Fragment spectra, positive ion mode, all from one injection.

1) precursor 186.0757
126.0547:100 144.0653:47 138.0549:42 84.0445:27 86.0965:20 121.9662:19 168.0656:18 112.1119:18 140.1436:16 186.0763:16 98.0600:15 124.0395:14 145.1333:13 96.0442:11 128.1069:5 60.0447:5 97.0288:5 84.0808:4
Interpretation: The ion is C8H12NO4+. Retention 5.7 min.

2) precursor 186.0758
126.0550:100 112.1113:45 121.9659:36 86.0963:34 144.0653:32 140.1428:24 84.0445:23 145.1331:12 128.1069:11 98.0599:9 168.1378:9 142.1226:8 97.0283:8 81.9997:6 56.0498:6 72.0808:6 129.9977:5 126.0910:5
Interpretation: The ion is C8H12NO4+. Retention 5.3 min.

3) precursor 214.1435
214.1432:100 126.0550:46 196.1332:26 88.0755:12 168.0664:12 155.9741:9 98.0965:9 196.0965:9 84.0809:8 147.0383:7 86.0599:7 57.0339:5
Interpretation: The ion is C11H20NO3+. Retention 5.9 min.

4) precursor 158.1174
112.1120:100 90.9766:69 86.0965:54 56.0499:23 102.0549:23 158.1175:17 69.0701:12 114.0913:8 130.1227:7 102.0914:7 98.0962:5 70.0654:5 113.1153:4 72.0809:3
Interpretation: Fragment formulas: 114.0913 C6H12NO+, 112.1120 C7H14N+, 102.0549 C4H8NO2+, 86.0965 C5H12N+, 69.0701 C5H9+, 56.0499 C3H6N+. C8H16NO2+; most likely C8H15NO2 as [M+H]+. No structure assigned. Retention 5.3 min.
Ranked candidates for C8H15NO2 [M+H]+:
2-(ethenylamino)-4-methylpentanoic acid, C=CNC(CC(C)C)C(=O)O 0.07
2-methyl-4-(2-methylpropyl)-1,3-oxazolidin-5-one, CC(C)CC1NC(C)OC1=O 0.07
other 0.86

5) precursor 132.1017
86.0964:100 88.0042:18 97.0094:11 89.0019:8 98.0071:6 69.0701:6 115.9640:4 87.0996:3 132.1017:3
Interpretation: Assigned ions: 86.0964 C5H12N+, 69.0701 C5H9+. C6H14NO2+; most likely C6H13NO2 as [M+H]+. No structure assigned. Likely class: Carboxylic acids and derivatives. Retention 5.9 min.
Ranked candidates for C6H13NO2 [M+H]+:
Leucine, CC(C)CC(N)C(=O)O 0.12
Isoleucine, CCC(C)C(N)C(=O)O 0.06
Norleucine, CCCCC(N)C(=O)O 0.04
other 0.78

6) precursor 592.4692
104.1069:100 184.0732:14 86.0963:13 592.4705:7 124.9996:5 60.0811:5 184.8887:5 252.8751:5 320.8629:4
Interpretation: [M+H]+ of LPC O-24:1, C32H66NO6P. Retention 5.9 min.

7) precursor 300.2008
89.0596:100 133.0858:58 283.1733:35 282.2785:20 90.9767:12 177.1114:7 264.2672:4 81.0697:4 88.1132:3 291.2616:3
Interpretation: [M+NH4]+ of C12H26O7: Hexaethylene glycol, OCCOCCOCCOCCOCCOCCO. Retention 5.7 min.
Ranked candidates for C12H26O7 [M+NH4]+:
Hexaethylene glycol, OCCOCCOCCOCCOCCOCCO 0.92
other 0.08

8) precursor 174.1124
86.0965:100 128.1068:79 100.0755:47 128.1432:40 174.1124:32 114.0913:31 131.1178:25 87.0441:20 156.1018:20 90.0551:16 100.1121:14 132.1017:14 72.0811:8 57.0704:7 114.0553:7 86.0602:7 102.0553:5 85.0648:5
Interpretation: C8H16NO3+; most likely C8H15NO3 as [M+H]+. No structure assigned. Retention 5.9 min.
Ranked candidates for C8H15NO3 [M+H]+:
N-acetyl-l-leucine, CC(=O)NC(CC(C)C)C(=O)O 0.30
N-Acetyl-allo-isoleucine, CCC(C)C(NC(C)=O)C(=O)O 0.07
N-acetyl-d-norleucine, CCCCC(NC(C)=O)C(=O)O 0.04
other 0.59

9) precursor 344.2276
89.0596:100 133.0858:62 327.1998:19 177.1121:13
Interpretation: Fragments: 327.1998 C14H31O8+, 177.1121 C8H17O4+, 133.0858 C6H13O3+, 89.0596 C4H9O2+. [M+NH4]+ of C14H30O8: heptaethylene glycol, OCCOCCOCCOCCOCCOCCOCCO. Retention 5.5 min.
Ranked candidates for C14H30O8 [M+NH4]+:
heptaethylene glycol, OCCOCCOCCOCCOCCOCCOCCO 0.95
other 0.05

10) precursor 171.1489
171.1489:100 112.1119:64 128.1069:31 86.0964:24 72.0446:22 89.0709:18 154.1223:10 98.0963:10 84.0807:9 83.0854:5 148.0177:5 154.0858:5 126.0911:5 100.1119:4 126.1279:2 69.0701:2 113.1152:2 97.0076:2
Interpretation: Fragment formulas: 128.1069 C7H14NO+, 112.1119 C7H14N+. C9H19N2O+; most likely C9H18N2O as [M+H]+. No structure assigned. Retention 6.0 min.

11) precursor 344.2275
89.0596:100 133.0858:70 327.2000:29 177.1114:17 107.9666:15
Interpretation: [M+NH4]+ of C14H30O8: heptaethylene glycol, OCCOCCOCCOCCOCCOCCOCCO. Retention 5.7 min.
Ranked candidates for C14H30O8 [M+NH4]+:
heptaethylene glycol, OCCOCCOCCOCCOCCOCCOCCO 0.95
other 0.05

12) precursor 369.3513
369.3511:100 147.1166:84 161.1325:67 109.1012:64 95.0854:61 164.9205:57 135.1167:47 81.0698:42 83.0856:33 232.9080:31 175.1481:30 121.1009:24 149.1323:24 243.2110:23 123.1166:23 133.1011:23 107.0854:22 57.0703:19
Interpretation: Fragment formulas: 161.1325 C12H17+, 147.1166 C11H15+, 135.1167 C10H15+, 109.1012 C8H13+, 95.0854 C7H11+, 81.0698 C6H9+. The ion is C27H45+. Retention 5.9 min.

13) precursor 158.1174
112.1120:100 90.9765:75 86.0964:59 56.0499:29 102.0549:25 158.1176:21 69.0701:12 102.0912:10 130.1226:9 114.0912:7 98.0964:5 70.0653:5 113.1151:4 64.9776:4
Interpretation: C8H16NO2+; most likely C8H15NO2 as [M+H]+. No structure assigned. Retention 5.6 min.
Ranked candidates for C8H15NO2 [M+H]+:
2-(ethenylamino)-4-methylpentanoic acid, C=CNC(CC(C)C)C(=O)O 0.07
2-methyl-4-(2-methylpropyl)-1,3-oxazolidin-5-one, CC(C)CC1NC(C)OC1=O 0.07
other 0.86

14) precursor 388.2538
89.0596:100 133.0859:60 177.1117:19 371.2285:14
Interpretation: [M+NH4]+ of C16H34O9: Octaethylene glycol, OCCOCCOCCOCCOCCOCCOCCOCCO. Retention 5.4 min.
Ranked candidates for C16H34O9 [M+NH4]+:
Octaethylene glycol, OCCOCCOCCOCCOCCOCCOCCOCCO 0.91
other 0.09

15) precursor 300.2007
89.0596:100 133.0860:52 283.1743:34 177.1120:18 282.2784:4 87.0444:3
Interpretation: Fragment formulas: 133.0860 C6H13O3+, 89.0596 C4H9O2+. [M+NH4]+ of C12H26O7: Hexaethylene glycol, OCCOCCOCCOCCOCCOCCO. Retention 5.2 min.
Ranked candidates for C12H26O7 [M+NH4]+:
Hexaethylene glycol, OCCOCCOCCOCCOCCOCCO 0.94
other 0.06

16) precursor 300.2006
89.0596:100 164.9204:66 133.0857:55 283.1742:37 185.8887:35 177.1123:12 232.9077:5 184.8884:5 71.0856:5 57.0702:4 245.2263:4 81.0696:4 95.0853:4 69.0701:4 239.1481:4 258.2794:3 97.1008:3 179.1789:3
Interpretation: Fragments: 133.0857 C6H13O3+, 89.0596 C4H9O2+. [M+NH4]+ of C12H26O7: Hexaethylene glycol, OCCOCCOCCOCCOCCOCCO. Likely class: Organooxygen compounds. Retention 6.0 min.
Ranked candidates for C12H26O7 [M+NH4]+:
Hexaethylene glycol, OCCOCCOCCOCCOCCOCCO 0.94
other 0.06

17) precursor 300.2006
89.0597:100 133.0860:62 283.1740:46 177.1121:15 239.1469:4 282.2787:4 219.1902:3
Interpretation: [M+NH4]+ of C12H26O7: Hexaethylene glycol, OCCOCCOCCOCCOCCOCCO. Retention 5.5 min.
Ranked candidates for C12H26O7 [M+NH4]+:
Hexaethylene glycol, OCCOCCOCCOCCOCCOCCO 0.94
other 0.06

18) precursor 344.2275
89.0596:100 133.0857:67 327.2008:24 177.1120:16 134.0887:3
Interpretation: [M+NH4]+ of C14H30O8: heptaethylene glycol, OCCOCCOCCOCCOCCOCCOCCO. Retention 6.0 min.
Ranked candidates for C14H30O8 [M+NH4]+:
heptaethylene glycol, OCCOCCOCCOCCOCCOCCOCCO 0.96
other 0.04

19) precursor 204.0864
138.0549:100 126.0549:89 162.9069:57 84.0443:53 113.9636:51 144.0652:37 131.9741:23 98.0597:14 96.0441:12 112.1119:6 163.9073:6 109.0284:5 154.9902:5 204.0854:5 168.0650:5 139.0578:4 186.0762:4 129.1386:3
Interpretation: The ion is C8H14NO5+. Retention 5.8 min.
Ranked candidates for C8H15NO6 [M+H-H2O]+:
N-acetylglucosamine, CC(=O)NC1C(O)OC(CO)C(O)C1O 0.14
other 0.86

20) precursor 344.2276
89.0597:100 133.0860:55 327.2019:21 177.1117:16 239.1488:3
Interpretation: [M+NH4]+ of C14H30O8: heptaethylene glycol, OCCOCCOCCOCCOCCOCCOCCO. Retention 5.2 min.
Ranked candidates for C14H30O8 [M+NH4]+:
heptaethylene glycol, OCCOCCOCCOCCOCCOCCOCCO 0.96
other 0.04

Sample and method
Mass spectrometer: Q Exactive
Study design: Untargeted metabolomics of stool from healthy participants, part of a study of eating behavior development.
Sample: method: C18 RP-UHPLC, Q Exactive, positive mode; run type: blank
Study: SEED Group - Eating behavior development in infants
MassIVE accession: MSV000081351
